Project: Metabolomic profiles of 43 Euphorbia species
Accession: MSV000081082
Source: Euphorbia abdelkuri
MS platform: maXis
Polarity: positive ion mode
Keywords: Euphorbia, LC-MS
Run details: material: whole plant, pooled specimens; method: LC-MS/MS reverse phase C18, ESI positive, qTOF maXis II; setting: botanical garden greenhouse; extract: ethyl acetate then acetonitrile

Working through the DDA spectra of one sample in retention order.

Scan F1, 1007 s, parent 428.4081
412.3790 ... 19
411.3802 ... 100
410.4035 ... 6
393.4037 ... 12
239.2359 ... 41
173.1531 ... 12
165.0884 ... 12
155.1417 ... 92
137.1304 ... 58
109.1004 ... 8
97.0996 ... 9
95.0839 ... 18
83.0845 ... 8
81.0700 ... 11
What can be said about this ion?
Composition C26H54NO3+; not identified further.
Fragment ions: 411.3802 = C26H51O3+; 239.2359 = C16H31O+; 173.1531 = C10H21O2+; 155.1417 = C10H19O+; 109.1004 = C8H13+; 97.0996 = C7H13+; 95.0839 = C7H11+; 83.0845 = C6H11+; 81.0700 = C6H9+

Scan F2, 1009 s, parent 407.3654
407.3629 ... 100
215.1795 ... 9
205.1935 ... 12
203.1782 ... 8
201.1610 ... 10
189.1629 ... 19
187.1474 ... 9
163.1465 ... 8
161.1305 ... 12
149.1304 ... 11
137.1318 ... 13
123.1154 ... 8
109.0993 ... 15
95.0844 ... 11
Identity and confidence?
Composition C30H47+; not identified further. Possibly formed in the source.
Fragment ions: 407.3629 = C30H47+ precursor; 205.1935 = C15H25+; 203.1782 = C15H23+; 189.1629 = C14H21+; 187.1474 = C14H19+; 163.1465 = C12H19+; 161.1305 = C12H17+; 137.1318 = C10H17+; 123.1154 = C9H15+; 95.0844 = C7H11+

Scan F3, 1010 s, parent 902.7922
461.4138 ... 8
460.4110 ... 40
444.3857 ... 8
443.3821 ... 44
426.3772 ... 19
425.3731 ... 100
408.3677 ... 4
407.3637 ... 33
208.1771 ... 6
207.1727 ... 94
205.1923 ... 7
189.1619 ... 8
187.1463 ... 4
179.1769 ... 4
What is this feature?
C60H104NO4+; most likely C30H50O2 as [2M+NH4]+. No structure assigned. Another ion of the same compound would help confirm this.
Fragment ions: 460.4110 = C30H54NO2+; 425.3731 = C30H49O+; 407.3637 = C30H47+; 207.1727 = C14H23O+; 189.1619 = C14H21+; 187.1463 = C14H19+

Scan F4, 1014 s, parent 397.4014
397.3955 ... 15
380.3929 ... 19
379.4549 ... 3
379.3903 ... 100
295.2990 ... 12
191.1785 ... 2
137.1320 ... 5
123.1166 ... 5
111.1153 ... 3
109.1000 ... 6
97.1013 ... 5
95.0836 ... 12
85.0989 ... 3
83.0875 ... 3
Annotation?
C26H53O2+; most likely C26H52O2 as [M+H]+. No structure assigned.
Fragment ions: 379.3903 = C26H51O+; 295.2990 = C20H39O+; 137.1320 = C10H17+; 123.1166 = C9H15+; 109.1000 = C8H13+; 97.1013 = C7H13+
Structure candidates for C26H52O2 [M+H]+, most likely first: CCCCCCCCCCCCCCCCCCCC(=O)CCCCCCO (in silico) 0.07; CCCCCCCCCCCCCCCCCCCC(=O)CC(O)CCCC (in silico) 0.03; not listed 0.90

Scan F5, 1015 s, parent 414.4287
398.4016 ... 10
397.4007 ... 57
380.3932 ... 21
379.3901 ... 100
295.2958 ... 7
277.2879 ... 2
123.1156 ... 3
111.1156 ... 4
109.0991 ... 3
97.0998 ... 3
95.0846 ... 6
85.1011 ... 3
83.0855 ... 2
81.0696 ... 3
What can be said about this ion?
C26H56NO2+; most likely C26H52O2 as [M+NH4]+. No structure assigned.
Fragment ions: 397.4007 = C26H53O2+; 379.3901 = C26H51O+; 95.0846 = C7H11+

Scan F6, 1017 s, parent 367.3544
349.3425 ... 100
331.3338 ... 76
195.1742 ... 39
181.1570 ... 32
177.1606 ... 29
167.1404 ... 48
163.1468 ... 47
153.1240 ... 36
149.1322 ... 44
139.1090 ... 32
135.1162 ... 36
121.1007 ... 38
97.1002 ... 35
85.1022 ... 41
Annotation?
Composition C24H47O2+; not identified further.
Fragment ions: 349.3425 = C24H45O+; 331.3338 = C24H43+; 181.1570 = C12H21O+; 163.1468 = C12H19+; 135.1162 = C10H15+; 97.1002 = C7H13+

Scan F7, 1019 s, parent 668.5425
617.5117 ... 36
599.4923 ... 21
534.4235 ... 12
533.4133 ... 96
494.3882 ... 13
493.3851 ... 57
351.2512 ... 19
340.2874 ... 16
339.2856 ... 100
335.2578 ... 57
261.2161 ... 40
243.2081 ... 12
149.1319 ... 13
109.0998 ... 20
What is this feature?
Composition C39H74NO7+; not identified further.
Fragment ions: 534.4235 = C33H58O5+•; 493.3851 = C30H53O5+; 351.2512 = C21H35O4+; 339.2856 = C21H39O3+; 335.2578 = C24H33N+•; 243.2081 = C18H27+; 109.0998 = C8H13+

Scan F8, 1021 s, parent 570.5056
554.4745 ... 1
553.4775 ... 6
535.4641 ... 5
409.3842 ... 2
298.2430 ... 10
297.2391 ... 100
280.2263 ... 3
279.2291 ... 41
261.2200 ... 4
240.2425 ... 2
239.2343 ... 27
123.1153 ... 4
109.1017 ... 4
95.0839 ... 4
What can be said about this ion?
C34H68NO5+; most likely C34H64O5 as [M+NH4]+. No structure assigned.
Fragment ions: 553.4775 = C34H65O5+; 297.2391 = C18H33O3+; 279.2291 = C18H31O2+; 239.2343 = C16H31O+
